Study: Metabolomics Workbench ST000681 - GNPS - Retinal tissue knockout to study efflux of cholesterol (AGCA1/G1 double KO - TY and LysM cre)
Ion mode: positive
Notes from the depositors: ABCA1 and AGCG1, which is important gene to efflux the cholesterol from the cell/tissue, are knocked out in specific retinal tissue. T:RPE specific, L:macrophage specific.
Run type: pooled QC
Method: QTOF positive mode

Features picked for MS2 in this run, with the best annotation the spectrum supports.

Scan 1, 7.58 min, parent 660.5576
269.2269/5 C20H29+
287.2355/11 C20H31O+
313.2751/7 C19H37O3+
337.2724/5 C21H37O3+
339.2887/49 C21H39O3+
361.2749/8 C23H37O3+
575.5030/100 C37H67O4+ (C4H7NO lost)
625.5197/28 C41H69O4+ (H2O + NH3 lost)
643.5273/27 C41H71O5+ (NH3 lost)
660.5573/54 C41H74NO5+ (precursor)
ID: Lipid: DG 18:1_20:4 (C41H70O5, [M+NH4]+).

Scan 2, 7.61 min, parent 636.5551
263.2363/4 C18H31O+
337.2740/63 C21H37O3+
339.2895/70 C21H39O3+
601.5192/100 C39H69O4+ (H2O + NH3 lost)
619.5297/30 C39H71O5+ (NH3 lost)
636.5563/75 C39H74NO5+ (precursor)
ID: DG 18:1_18:2, C39H70O5, [M+NH4]+; diacylglycerol by its class-specific fragments.

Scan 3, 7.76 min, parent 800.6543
184.0730/27 C5H15NO4P+
301.1398/3 C11H26O7P+
600.5215/3
601.5200/19
607.5668/28 C39H75O4+
641.5122/44
748.5848/21
800.6557/100 C46H91NO7P+ (precursor)
ID: Level 3: PC O-38:2 | C46H90NO7P | [M+H]+.

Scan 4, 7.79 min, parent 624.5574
149.0235/33 C8H5O3+
301.1427/6
325.2724/12 C20H37O3+
327.2901/14 C20H39O3+
337.2736/12 C21H37O3+
339.2884/14 C21H39O3+
413.2661/100
589.5195/100 C38H69O4+ (H2O + NH3 lost)
607.5288/6 C38H71O5+ (NH3 lost)
624.5541/33 C38H74NO5+ (precursor)
ID: Ion formula C38H74NO5+; adduct and structure open. Likely class: Glycerolipids.

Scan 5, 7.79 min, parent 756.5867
325.2737/8 C20H37O3+
327.2910/11
337.2749/44 C21H37O3+
339.2897/11 C21H39O3+
413.2675/38
420.3235/17 C22H47NO4P+
589.5201/74 C38H69O4+
615.5691/9 C41H75O3+
624.5585/19
756.5899/100 C43H83NO7P+ (precursor)
ID: [M+H]+ of PE O-38:3, C43H82NO7P.

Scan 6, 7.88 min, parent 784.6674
184.0727/8
264.2683/22 C18H34N+
586.5908/13 C40H76NO+
591.4941/20
604.6033/47 C40H78NO2+
622.6094/8 C40H80NO3+
630.6205/5 C42H80NO2+
766.6556/100 C46H88NO7+ (H2O lost)
771.6260/11
784.6602/73 C46H90NO8+ (precursor)
ID: Likely formula C46H89NO8 ([M+H]+, ion C46H90NO8+). Likely class: Sphingolipids.

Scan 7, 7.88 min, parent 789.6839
184.0733/34 C5H15NO4P+
236.2376/2 C16H30N+
264.2683/9 C18H34N+
586.5931/7
604.5999/25 C40H78NO2+
622.6177/3
766.6562/52
784.5830/16
784.6669/26
789.6809/100 C45H94N2O6P+ (precursor)
ID: SM 40:0;O2, C45H93N2O6P, [M+H]+; sphingomyelin by its class-specific fragments. Only the total of carbons and double bonds is known.

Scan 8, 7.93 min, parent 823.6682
184.0724/1
640.6000/10
748.6155/1
764.5941/22 C43H84NNaO6P+ (C3H9N lost)
801.6854/11
807.6798/5
823.6652/100 C46H93N2NaO6P+ (precursor)
ID: Likely formula C46H93N2O6P ([M+Na]+, ion C46H93N2NaO6P+). Likely class: Sphingolipids.

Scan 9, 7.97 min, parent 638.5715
339.2893/95 C21H39O3+
603.5343/100 C39H71O4+ (H2O + NH3 lost)
617.5139/8
621.5466/17 C39H73O5+ (NH3 lost)
633.4880/4
638.5719/51 C39H76NO5+ (precursor)
ID: Lipid: DG 18:1_18:1 (C39H72O5, [M+NH4]+). Double-bond positions are not determined.

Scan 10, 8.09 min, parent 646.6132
262.2518/37 C18H32N+
264.2682/19 C18H34N+
301.1420/26
366.2634/9
540.5358/39 C34H70NO3+
603.5433/20
603.5921/24
610.5904/10 C42H76NO+ (2 H2O lost)
628.6026/100 C42H78NO2+ (H2O lost)
646.6110/29 C42H80NO3+ (precursor)
ID: Ion formula C42H80NO3+; adduct and structure open.

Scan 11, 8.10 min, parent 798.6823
264.2687/20 C18H34N+
600.6089/9 C41H78NO+
618.6196/32 C41H80NO2+
628.6028/13
636.6344/5
780.5542/12
780.6726/100 C47H90NO7+ (H2O lost)
798.6831/47 C47H92NO8+ (precursor)
ID: Likely formula C47H91NO8 ([M+H]+, ion C47H92NO8+). Likely class: Sphingolipids.

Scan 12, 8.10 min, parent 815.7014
124.9991/3
184.0722/37 C5H15NO4P+
184.8556/3
184.9642/2
185.0638/3
185.1669/2
780.6736/2
797.6910/13 C47H94N2O5P+ (H2O lost)
813.1039/7
815.6998/100 C47H96N2O6P+ (precursor)
ID: Level 3: SM 42:1;O2 | C47H95N2O6P | [M+H]+.
